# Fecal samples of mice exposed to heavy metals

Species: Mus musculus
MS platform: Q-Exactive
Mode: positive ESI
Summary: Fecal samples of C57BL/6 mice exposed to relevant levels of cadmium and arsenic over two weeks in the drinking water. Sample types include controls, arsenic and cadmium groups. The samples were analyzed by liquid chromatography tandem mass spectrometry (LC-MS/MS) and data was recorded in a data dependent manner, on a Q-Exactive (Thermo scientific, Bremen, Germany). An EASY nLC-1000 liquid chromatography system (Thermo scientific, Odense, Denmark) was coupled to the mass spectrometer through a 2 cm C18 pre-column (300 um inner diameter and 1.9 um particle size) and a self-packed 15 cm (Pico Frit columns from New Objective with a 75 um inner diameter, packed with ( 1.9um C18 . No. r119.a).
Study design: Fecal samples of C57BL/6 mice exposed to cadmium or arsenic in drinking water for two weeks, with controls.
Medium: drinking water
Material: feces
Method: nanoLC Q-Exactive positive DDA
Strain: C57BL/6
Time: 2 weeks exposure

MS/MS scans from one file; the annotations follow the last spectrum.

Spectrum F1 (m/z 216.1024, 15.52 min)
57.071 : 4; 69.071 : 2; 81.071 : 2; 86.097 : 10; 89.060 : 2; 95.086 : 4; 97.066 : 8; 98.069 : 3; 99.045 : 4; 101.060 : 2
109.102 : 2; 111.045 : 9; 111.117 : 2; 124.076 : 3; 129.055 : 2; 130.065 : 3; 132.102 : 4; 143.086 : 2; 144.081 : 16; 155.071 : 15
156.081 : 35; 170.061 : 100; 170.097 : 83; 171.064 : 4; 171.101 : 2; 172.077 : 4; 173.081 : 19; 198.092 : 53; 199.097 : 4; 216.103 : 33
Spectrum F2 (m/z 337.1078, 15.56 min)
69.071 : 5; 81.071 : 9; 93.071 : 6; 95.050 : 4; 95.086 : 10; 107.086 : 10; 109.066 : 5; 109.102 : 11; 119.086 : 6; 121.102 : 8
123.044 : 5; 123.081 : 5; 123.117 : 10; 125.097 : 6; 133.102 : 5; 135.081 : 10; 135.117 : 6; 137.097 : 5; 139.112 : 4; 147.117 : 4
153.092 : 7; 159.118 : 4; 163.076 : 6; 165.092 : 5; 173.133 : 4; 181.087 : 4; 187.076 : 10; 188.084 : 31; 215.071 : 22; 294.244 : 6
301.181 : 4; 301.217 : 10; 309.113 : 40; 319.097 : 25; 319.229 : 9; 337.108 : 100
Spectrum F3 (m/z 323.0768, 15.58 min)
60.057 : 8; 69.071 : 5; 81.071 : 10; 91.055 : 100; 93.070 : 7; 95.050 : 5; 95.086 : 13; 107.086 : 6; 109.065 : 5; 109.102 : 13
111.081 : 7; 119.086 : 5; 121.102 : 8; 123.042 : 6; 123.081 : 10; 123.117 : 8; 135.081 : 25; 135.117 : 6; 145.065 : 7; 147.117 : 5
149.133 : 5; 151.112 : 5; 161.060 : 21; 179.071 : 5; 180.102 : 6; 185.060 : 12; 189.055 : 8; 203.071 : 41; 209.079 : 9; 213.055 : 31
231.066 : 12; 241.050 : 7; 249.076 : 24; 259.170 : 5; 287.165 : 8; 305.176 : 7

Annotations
F1 (216.1024): Ion C13H14NO2+, likely [M+H]+ of C13H13NO2; structure open.
Peaks: m/z 216.103 C13H14NO2+ precursor | m/z 198.092 C13H12NO+ (H2O lost) | m/z 172.077 C11H10NO+ (C2H4O lost) | m/z 170.097 C12H12N+ (CH2O2 lost) | m/z 170.061 C11H8NO+ (C2H6O lost) | m/z 156.081 C11H10N+ (C2H4O2 lost) | m/z 144.081 C10H10N+ (C3H4O2 lost) | m/z 111.045 C6H7O2+ | m/z 97.066 C6H9O+ | m/z 57.071 C4H9+
Chance of each structure for C13H13NO2 [M+H]+: 1-(1H-indol-3-yl)ethyl prop-2-enoate, C=CC(=O)OC(C)c1c[nH]c2ccccc12 (0.04) | 2-hydroxy-N-naphthalen-2-ylpropanamide, CC(O)C(=O)Nc1ccc2ccccc2c1 (0.04) | 1-(1H-indol-3-yl)cyclobutane-1-carboxylic acid, O=C(O)C1(c2c[nH]c3ccccc23)CCC1 (0.04) | none of these (0.88)
F2 (337.1078): Composition C20H17O5+; not identified further.
Peaks: m/z 337.108 C20H17O5+ precursor | m/z 319.097 C20H15O4+ (H2O lost) | m/z 309.113 C19H17O4+ (CO lost) | m/z 215.071 C13H11O3+ | m/z 188.084 C12H12O2+• | m/z 187.076 C12H11O2+ | m/z 163.076 C10H11O2+ | m/z 135.081 C9H11O+ | m/z 123.081 C8H11O+ | m/z 123.044 C7H7O2+ | m/z 119.086 C9H11+ | m/z 109.066 C7H9O+ | m/z 107.086 C8H11+ | m/z 95.050 C6H7O+ | m/z 93.071 C7H9+ | m/z 81.071 C6H9+ | m/z 69.071 C5H9+
F3 (323.0768): Tentative composition C15H15O8+.
Peaks: m/z 249.076 C13H13O5+ (C2H2O3 lost) | m/z 241.050 C14H9O4+ (CH6O4 lost) | m/z 231.066 C13H11O4+ (C2H4O4 lost) | m/z 213.055 C13H9O3+ | m/z 203.071 C12H11O3+ | m/z 185.060 C12H9O2+ | m/z 179.071 C10H11O3+ | m/z 161.060 C10H9O2+ | m/z 145.065 C10H9O+ | m/z 135.081 C9H11O+ | m/z 123.081 C8H11O+ | m/z 119.086 C9H11+ | m/z 111.081 C7H11O+ | m/z 109.065 C7H9O+ | m/z 107.086 C8H11+ | m/z 95.086 C7H11+ | m/z 95.050 C6H7O+ | m/z 93.070 C7H9+ | m/z 91.055 C7H7+ | m/z 81.071 C6H9+ | m/z 69.071 C5H9+
